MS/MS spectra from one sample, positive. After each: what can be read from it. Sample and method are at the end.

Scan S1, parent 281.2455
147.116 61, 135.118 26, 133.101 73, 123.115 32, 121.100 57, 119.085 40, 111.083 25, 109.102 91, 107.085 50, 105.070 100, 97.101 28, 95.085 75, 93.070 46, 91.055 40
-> The ion is C18H33O2+. Eluted at 8.0 min.
Fragment ions: m/z 147.116 C11H15+; m/z 135.118 C10H15+; m/z 133.101 C10H13+; m/z 123.115 C9H15+; m/z 121.100 C9H13+; m/z 119.085 C9H11+; m/z 109.102 C8H13+; m/z 107.085 C8H11+; m/z 105.070 C8H9+; m/z 97.101 C7H13+; m/z 95.085 C7H11+; m/z 93.070 C7H9+; m/z 91.055 C7H7+

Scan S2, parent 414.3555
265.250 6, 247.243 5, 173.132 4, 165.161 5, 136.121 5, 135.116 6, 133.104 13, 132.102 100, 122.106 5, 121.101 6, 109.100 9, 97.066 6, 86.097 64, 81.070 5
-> The ion is C24H48NO4+. Eluted at 7.2 min.
Fragment ions: m/z 265.250 C18H33O+; m/z 173.132 C13H17+; m/z 135.116 C10H15+; m/z 132.102 C6H14NO2+; m/z 121.101 C9H13+; m/z 109.100 C8H13+; m/z 97.066 C6H9O+; m/z 86.097 C5H12N+; m/z 81.070 C6H9+

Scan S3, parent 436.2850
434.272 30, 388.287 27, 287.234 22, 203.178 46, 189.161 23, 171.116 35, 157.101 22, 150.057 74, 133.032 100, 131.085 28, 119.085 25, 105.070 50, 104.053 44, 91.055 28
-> Ion C25H42NO3S+, likely [M+H]+ of C25H41NO3S; structure open. Eluted at 7.6 min.
Fragment ions: m/z 287.234 C20H31O+; m/z 203.178 C15H23+; m/z 171.116 C13H15+; m/z 157.101 C12H13+; m/z 133.032 C5H9O2S+; m/z 131.085 C10H11+; m/z 119.085 C9H11+; m/z 105.070 C8H9+; m/z 104.053 C4H10NS+; m/z 91.055 C7H7+

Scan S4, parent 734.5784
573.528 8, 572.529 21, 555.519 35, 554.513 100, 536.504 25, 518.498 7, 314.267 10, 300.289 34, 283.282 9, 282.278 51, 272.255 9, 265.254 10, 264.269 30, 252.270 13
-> Ion C40H80NO10+, likely [M+H]+ of C40H79NO10; structure open. Class: Sphingolipids. Eluted at 9.2 min.
Fragment ions: m/z 573.528 C38H69O3+; m/z 572.529 C34H70NO5+; m/z 555.519 C38H67O2+; m/z 554.513 C34H68NO4+; m/z 536.504 C34H66NO3+; m/z 314.267 C18H36NO3+; m/z 300.289 C18H38NO2+; m/z 282.278 C18H36NO+; m/z 265.254 C18H33O+; m/z 264.269 C18H34N+; m/z 252.270 C17H34N+

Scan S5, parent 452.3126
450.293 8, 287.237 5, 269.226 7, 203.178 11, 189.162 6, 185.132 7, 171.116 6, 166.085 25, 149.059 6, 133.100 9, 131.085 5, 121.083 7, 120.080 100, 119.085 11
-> Ion C29H42NO3+, likely [M+H]+ of C29H41NO3; structure open. Eluted at 7.9 min.
Fragment ions: m/z 287.237 C20H31O+; m/z 269.226 C20H29+; m/z 203.178 C15H23+; m/z 189.162 C14H21+; m/z 185.132 C14H17+; m/z 171.116 C13H15+; m/z 166.085 C9H12NO2+; m/z 149.059 C9H9O2+; m/z 133.100 C10H13+; m/z 131.085 C10H11+; m/z 120.080 C8H10N+; m/z 119.085 C9H11+

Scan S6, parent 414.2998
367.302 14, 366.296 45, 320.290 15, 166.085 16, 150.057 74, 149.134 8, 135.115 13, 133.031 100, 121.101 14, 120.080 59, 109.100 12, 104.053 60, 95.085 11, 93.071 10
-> [M+H]+ of FA 18:1 amide of methionine, C23H43NO3S. Eluted at 8.0 min.
Fragment ions: m/z 166.085 C9H12NO2+; m/z 150.057 C5H12NO2S+; m/z 149.134 C11H17+; m/z 135.115 C10H15+; m/z 133.031 C5H9O2S+; m/z 121.101 C9H13+; m/z 120.080 C8H10N+; m/z 109.100 C8H13+; m/z 104.053 C4H10NS+; m/z 95.085 C7H11+; m/z 93.071 C7H9+

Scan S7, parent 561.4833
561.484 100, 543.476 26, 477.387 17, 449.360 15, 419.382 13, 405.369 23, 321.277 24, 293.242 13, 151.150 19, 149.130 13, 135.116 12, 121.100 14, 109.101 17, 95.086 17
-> The ion is C36H65O4+. Eluted at 8.0 min.
Fragment ions: m/z 561.484 C36H65O4+ (precursor); m/z 543.476 C36H63O3+ loss of H2O; m/z 449.360 C28H49O4+; m/z 405.369 C27H49O2+; m/z 321.277 C21H37O2+; m/z 151.150 C11H19+; m/z 135.116 C10H15+; m/z 121.100 C9H13+; m/z 109.101 C8H13+; m/z 95.086 C7H11+

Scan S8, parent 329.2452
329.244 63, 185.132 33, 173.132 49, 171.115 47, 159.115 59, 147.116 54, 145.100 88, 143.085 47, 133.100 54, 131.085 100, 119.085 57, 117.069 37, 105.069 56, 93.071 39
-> The ion is C22H33O2+. Eluted at 7.8 min.
Fragment ions: m/z 329.244 C22H33O2+ (precursor); m/z 185.132 C14H17+; m/z 173.132 C13H17+; m/z 171.115 C13H15+; m/z 159.115 C12H15+; m/z 147.116 C11H15+; m/z 145.100 C11H13+; m/z 143.085 C11H11+; m/z 133.100 C10H13+; m/z 131.085 C10H11+; m/z 119.085 C9H11+; m/z 117.069 C9H9+; m/z 105.069 C8H9+; m/z 93.071 C7H9+

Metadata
Species: Mus musculus
MS platform: impact
Health: healthy
Material: caecum tissue
Extract: methanol-water (1:1)
Method: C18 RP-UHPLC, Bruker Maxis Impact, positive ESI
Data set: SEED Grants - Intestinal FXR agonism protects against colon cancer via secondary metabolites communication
